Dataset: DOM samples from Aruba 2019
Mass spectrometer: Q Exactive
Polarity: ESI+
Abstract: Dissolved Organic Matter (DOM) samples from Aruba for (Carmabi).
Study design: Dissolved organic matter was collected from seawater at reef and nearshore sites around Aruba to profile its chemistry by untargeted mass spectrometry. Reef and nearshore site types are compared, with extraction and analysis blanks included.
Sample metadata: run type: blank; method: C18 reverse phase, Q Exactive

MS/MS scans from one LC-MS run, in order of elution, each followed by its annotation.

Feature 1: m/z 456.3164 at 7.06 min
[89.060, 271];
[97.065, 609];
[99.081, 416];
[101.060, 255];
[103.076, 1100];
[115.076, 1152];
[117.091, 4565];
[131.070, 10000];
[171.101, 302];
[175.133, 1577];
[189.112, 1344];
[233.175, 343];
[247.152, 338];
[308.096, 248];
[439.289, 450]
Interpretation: C21H46NO9+; most likely C21H42O9 as [M+NH4]+. No structure assigned. Class: Organooxygen compounds. Confidence 0.98.
Ranked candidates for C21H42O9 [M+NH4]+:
CC(O)COC(C)COC(C)COC(C)COC(C)COC(C)COC(C)C(=O)O (in silico): 0.19
CC(O)COC(C)COC(C)COC(C)COC(C)COC(C)COCCC(=O)O: 0.08
something else: 0.73
Fragment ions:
m/z 97.065 C6H9O+
m/z 99.081 C6H11O+
m/z 103.076 C5H11O2+
m/z 115.076 C6H11O2+
m/z 117.091 C6H13O2+
m/z 131.070 C6H11O3+
m/z 175.133 C9H19O3+
m/z 189.112 C9H17O4+

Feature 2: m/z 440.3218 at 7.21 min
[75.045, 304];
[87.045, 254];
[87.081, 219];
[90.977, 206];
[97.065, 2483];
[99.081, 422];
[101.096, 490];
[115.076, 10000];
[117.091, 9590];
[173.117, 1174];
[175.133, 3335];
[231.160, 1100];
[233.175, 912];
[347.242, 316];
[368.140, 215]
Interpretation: C21H46NO8+; most likely C21H42O8 as [M+NH4]+. No structure assigned. Class: Organooxygen compounds. Confidence 0.98.
Ranked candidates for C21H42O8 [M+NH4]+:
CC(O)COC(C)COC(C)COC(C)COC(C)COC(C)COCC1CO1 (in silico): 0.13
something else: 0.87
Fragment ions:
m/z 97.065 C6H9O+
m/z 99.081 C6H11O+
m/z 101.096 C6H13O+
m/z 115.076 C6H11O2+
m/z 117.091 C6H13O2+
m/z 173.117 C9H17O3+
m/z 175.133 C9H19O3+
m/z 231.160 C12H23O4+
m/z 233.175 C12H25O4+

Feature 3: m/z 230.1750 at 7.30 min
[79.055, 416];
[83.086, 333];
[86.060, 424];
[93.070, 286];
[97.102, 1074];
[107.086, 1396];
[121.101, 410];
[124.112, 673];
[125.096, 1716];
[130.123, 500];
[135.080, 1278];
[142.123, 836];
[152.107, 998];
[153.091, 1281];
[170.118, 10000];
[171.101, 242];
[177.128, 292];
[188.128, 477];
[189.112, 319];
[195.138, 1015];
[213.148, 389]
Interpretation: C12H24NO3+; most likely C12H23NO3 as [M+H]+. No structure assigned. Class: Fatty Acyls. Confidence 0.75.
Fragment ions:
m/z 79.055 C6H7+
m/z 86.060 C4H8NO+
m/z 97.102 C7H13+
m/z 107.086 C8H11+
m/z 121.101 C9H13+
m/z 124.112 C8H14N+
m/z 125.096 C8H13O+
m/z 130.123 C7H16NO+
m/z 135.080 C9H11O+ (C3H13NO2 lost)
m/z 142.123 C8H16NO+ (C4H8O2 lost)
m/z 152.107 C9H14NO+ (C3H10O2 lost)
m/z 153.091 C9H13O2+ (C3H11NO lost)
m/z 170.118 C9H16NO2+ (C3H8O lost)
m/z 188.128 C9H18NO3+ (C3H6 lost)
m/z 195.138 C12H19O2+ (H2O + NH3 lost)

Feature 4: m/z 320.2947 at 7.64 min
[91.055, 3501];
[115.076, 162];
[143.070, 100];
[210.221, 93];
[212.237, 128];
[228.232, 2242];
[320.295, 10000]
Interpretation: C21H38NO+; most likely C21H38NO as [M]+. No structure assigned. Class: Benzene and substituted derivatives. Confidence 0.92.
Ranked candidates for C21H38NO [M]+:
benzyl-(12-hydroxydodecyl)-dimethylazanium, C[N+](C)(CCCCCCCCCCCCO)Cc1ccccc1: 0.48
benzyl-(2-hydroxydodecyl)-dimethylazanium, CCCCCCCCCCC(O)C[N+](C)(C)Cc1ccccc1: 0.12
benzyl-(11-hydroxydodecyl)-dimethylazanium, CC(O)CCCCCCCCCC[N+](C)(C)Cc1ccccc1: 0.10
something else: 0.30
Fragment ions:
m/z 91.055 C7H7+
m/z 228.232 C14H30NO+ (C7H8 lost)
m/z 320.295 precursor

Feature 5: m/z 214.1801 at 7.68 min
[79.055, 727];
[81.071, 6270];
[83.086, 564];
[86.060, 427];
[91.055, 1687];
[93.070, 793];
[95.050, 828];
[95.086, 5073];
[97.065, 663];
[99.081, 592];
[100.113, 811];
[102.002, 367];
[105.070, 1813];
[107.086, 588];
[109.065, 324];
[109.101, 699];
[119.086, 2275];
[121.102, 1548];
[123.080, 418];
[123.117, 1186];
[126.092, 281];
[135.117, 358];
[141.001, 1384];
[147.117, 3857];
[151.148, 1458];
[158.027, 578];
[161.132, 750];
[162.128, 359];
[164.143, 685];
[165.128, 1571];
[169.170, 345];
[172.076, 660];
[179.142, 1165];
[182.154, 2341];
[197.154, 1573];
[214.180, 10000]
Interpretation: C12H24NO2+; most likely C12H23NO2 as [M+H]+. No structure assigned. Confidence 0.95.
Fragment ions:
m/z 79.055 C6H7+
m/z 81.071 C6H9+
m/z 83.086 C6H11+
m/z 86.060 C4H8NO+
m/z 91.055 C7H7+
m/z 93.070 C7H9+
m/z 95.050 C6H7O+
m/z 95.086 C7H11+
m/z 97.065 C6H9O+
m/z 99.081 C6H11O+
m/z 100.113 C6H14N+
m/z 105.070 C8H9+
m/z 107.086 C8H11+
m/z 109.065 C7H9O+
m/z 109.101 C8H13+
m/z 119.086 C9H11+ (C3H13NO2 lost)
m/z 121.102 C9H13+ (C3H11NO2 lost)
m/z 123.117 C9H15+ (C3H9NO2 lost)
m/z 126.092 C7H12NO+ (C5H12O lost)
m/z 135.117 C10H15+ (C2H9NO2 lost)
m/z 147.117 C11H15+ (CH9NO2 lost)
m/z 151.148 C11H19+ (CH5NO2 lost)
m/z 161.132 C12H17+ (2 H2O + NH3 lost)
m/z 162.128 C11H16N+ (CH8O2 lost)
m/z 164.143 C11H18N+ (CH6O2 lost)
m/z 165.128 C11H17O+ (CH7NO lost)
m/z 182.154 C11H20NO+ (CH4O lost)
m/z 197.154 C12H21O2+ (NH3 lost)
m/z 214.180 precursor

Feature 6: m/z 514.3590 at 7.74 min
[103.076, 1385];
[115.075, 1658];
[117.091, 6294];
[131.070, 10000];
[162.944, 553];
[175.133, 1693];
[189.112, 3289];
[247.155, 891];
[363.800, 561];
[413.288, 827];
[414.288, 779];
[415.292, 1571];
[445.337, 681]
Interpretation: C24H52NO10+; most likely C24H48O10 as [M+NH4]+. No structure assigned. Class: Organooxygen compounds. Confidence 0.95.
Ranked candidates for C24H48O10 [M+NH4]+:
CC(O)COC(C)COC(C)COC(C)COC(C)COC(C)COC(C)COC(C)C(=O)O (in silico): 0.13
CC(O)COC(C)COC(C)COC(C)COC(C)COC(C)COC(C)COCCC(=O)O: 0.10
CC(O)COC(C)COC(C)COC(C)C(=O)OC(C)COC(C)COC(C)COC(C)CO: 0.04
something else: 0.73
Fragment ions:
m/z 103.076 C5H11O2+
m/z 115.075 C6H11O2+
m/z 117.091 C6H13O2+
m/z 131.070 C6H11O3+
m/z 175.133 C9H19O3+
m/z 189.112 C9H17O4+
m/z 247.155 C12H23O5+

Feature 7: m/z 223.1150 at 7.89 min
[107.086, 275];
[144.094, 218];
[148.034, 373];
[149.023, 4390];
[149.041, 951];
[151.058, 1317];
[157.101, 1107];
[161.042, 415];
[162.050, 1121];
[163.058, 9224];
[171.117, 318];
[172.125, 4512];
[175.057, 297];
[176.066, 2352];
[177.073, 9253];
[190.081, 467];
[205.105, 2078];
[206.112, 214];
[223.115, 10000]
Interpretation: C13H19OS+; most likely C13H18OS as [M+H]+. No structure assigned. Class: Thiophenols. Confidence 0.91.
Fragment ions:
m/z 151.058 C9H11S+ (C4H8O lost)
m/z 157.101 C12H13+ (CH6OS lost)
m/z 161.042 C10H9S+ (C3H10O lost)
m/z 162.050 C10H10S+•
m/z 163.058 C10H11S+ (C3H8O lost)
m/z 172.125 C13H16+•
m/z 176.066 C11H12S+•
m/z 177.073 C11H13S+ (C2H6O lost)
m/z 205.105 C13H17S+ (H2O lost)
m/z 223.115 precursor

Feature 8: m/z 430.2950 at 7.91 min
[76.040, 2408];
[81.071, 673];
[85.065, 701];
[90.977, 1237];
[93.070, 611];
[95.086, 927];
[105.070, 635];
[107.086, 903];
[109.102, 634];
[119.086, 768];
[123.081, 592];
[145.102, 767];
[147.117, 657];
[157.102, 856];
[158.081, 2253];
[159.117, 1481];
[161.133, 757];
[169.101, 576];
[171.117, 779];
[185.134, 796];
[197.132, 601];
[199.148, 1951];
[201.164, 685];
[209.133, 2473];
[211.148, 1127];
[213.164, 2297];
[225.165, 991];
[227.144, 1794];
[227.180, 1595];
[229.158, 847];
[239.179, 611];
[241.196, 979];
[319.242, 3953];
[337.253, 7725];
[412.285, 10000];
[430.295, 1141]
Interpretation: Ion formula C26H40NO4+; adduct and structure open. Class: Steroids and steroid derivatives. Confidence 1.00.
Fragment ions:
m/z 76.040 C2H6NO2+
m/z 81.071 C6H9+
m/z 85.065 C5H9O+
m/z 93.070 C7H9+
m/z 95.086 C7H11+
m/z 105.070 C8H9+
m/z 107.086 C8H11+
m/z 109.102 C8H13+
m/z 119.086 C9H11+
m/z 123.081 C8H11O+
m/z 145.102 C11H13+
m/z 147.117 C11H15+
m/z 157.102 C12H13+
m/z 158.081 C7H12NO3+
m/z 159.117 C12H15+
m/z 161.133 C12H17+
m/z 169.101 C13H13+
m/z 171.117 C13H15+
m/z 185.134 C14H17+
m/z 197.132 C15H17+
m/z 199.148 C15H19+
m/z 201.164 C15H21+
m/z 209.133 C16H17+
m/z 211.148 C16H19+
m/z 213.164 C16H21+
m/z 225.165 C17H21+
m/z 227.144 C16H19O+
m/z 227.180 C17H23+
m/z 229.158 C16H21O+
m/z 239.179 C18H23+
m/z 241.196 C18H25+
m/z 337.253 C24H33O+ (C2H7NO3 lost)
m/z 412.285 C26H38NO3+ (H2O lost)
m/z 430.295 precursor

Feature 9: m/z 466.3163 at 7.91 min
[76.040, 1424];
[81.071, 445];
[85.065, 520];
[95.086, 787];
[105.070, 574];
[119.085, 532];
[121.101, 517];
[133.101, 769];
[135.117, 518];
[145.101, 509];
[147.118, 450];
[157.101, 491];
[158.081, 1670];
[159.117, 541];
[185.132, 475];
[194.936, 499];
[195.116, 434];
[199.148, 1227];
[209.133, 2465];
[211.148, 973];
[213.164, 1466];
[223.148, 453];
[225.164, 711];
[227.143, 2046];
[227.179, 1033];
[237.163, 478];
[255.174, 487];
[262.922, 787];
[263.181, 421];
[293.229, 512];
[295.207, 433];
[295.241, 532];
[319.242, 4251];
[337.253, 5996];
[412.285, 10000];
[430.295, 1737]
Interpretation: [M+H]+ of glycocholic acid (C26H43NO6); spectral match. CC(CCC(=O)NCC(=O)O)C1CCC2C3C(O)CC4CC(O)CCC4(C)C3CC(O)C12C Isomers are not excluded. Class: Lipids and lipid-like molecules / Steroids and steroid derivatives.
Fragment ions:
m/z 76.040 C2H6NO2+
m/z 81.071 C6H9+
m/z 85.065 C5H9O+
m/z 95.086 C7H11+
m/z 105.070 C8H9+
m/z 119.085 C9H11+
m/z 121.101 C9H13+
m/z 133.101 C10H13+
m/z 135.117 C10H15+
m/z 145.101 C11H13+
m/z 147.118 C11H15+
m/z 157.101 C12H13+
m/z 158.081 C7H12NO3+
m/z 159.117 C12H15+
m/z 185.132 C14H17+
m/z 199.148 C15H19+
m/z 209.133 C16H17+
m/z 211.148 C16H19+
m/z 213.164 C16H21+
m/z 223.148 C17H19+
m/z 225.164 C17H21+
m/z 227.143 C16H19O+
m/z 227.179 C17H23+
m/z 255.174 C18H23O+
m/z 319.242 C24H31+
m/z 337.253 C24H33O+
m/z 412.285 C26H38NO3+ (3 H2O lost)
m/z 430.295 C26H40NO4+ (2 H2O lost)

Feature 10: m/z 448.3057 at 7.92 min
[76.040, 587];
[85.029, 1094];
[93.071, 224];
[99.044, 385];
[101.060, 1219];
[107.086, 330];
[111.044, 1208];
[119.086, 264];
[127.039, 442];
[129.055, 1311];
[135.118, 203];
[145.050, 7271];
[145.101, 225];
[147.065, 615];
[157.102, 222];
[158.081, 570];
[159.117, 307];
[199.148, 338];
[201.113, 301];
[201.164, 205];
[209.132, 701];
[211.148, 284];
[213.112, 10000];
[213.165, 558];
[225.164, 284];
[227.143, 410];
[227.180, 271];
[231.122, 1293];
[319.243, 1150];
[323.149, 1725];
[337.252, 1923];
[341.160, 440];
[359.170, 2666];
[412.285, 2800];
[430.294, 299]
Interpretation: Ion formula C26H42NO5+; adduct and structure open. Class: Steroids and steroid derivatives. Confidence 1.00.
Fragment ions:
m/z 76.040 C2H6NO2+
m/z 85.029 C4H5O2+
m/z 101.060 C5H9O2+
m/z 111.044 C6H7O2+
m/z 127.039 C6H7O3+
m/z 129.055 C6H9O3+
m/z 145.050 C6H9O4+
m/z 147.065 C6H11O4+
m/z 158.081 C7H12NO3+
m/z 209.132 C16H17+
m/z 213.112 C11H17O4+
m/z 213.165 C16H21+
m/z 227.143 C16H19O+
m/z 319.243 C24H31+
m/z 337.252 C24H33O+
m/z 412.285 C26H38NO3+ (2 H2O lost)

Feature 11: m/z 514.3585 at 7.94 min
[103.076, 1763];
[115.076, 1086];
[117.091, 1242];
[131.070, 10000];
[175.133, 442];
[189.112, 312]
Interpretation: C24H52NO10+; most likely C24H48O10 as [M+NH4]+. No structure assigned. Class: Organooxygen compounds. Confidence 0.98.
Ranked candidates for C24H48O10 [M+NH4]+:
CC(O)COC(C)COC(C)COC(C)COC(C)COC(C)COC(C)COC(C)C(=O)O (in silico): 0.13
CC(O)COC(C)COC(C)COC(C)COC(C)COC(C)COC(C)COCCC(=O)O: 0.10
CC(O)COC(C)COC(C)COC(C)C(=O)OC(C)COC(C)COC(C)COC(C)CO: 0.04
something else: 0.73
Fragment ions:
m/z 103.076 C5H11O2+
m/z 115.076 C6H11O2+
m/z 117.091 C6H13O2+
m/z 131.070 C6H11O3+
m/z 175.133 C9H19O3+

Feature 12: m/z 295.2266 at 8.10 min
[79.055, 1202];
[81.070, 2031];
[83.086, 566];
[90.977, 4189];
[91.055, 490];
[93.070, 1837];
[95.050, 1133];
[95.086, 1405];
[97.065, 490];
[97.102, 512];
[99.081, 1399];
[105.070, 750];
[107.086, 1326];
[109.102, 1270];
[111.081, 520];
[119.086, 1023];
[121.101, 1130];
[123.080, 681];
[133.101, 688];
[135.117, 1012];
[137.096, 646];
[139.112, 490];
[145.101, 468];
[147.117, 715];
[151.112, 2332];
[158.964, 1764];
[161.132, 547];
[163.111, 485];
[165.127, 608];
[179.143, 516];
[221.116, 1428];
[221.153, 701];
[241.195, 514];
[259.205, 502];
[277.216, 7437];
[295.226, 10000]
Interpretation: Ion formula C18H31O3+; adduct and structure open. Confidence 1.00.
Fragment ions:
m/z 79.055 C6H7+
m/z 81.070 C6H9+
m/z 83.086 C6H11+
m/z 91.055 C7H7+
m/z 93.070 C7H9+
m/z 95.050 C6H7O+
m/z 95.086 C7H11+
m/z 97.065 C6H9O+
m/z 97.102 C7H13+
m/z 99.081 C6H11O+
m/z 105.070 C8H9+
m/z 107.086 C8H11+
m/z 109.102 C8H13+
m/z 111.081 C7H11O+
m/z 119.086 C9H11+
m/z 121.101 C9H13+
m/z 123.080 C8H11O+
m/z 133.101 C10H13+
m/z 135.117 C10H15+
m/z 137.096 C9H13O+
m/z 139.112 C9H15O+
m/z 145.101 C11H13+
m/z 147.117 C11H15+
m/z 151.112 C10H15O+
m/z 161.132 C12H17+
m/z 165.127 C11H17O+
m/z 179.143 C12H19O+
m/z 221.153 C14H21O2+ (C4H10O lost)
m/z 241.195 C18H25+ (3 H2O lost)
m/z 259.205 C18H27O+ (2 H2O lost)
m/z 277.216 C18H29O2+ (H2O lost)
m/z 295.226 precursor
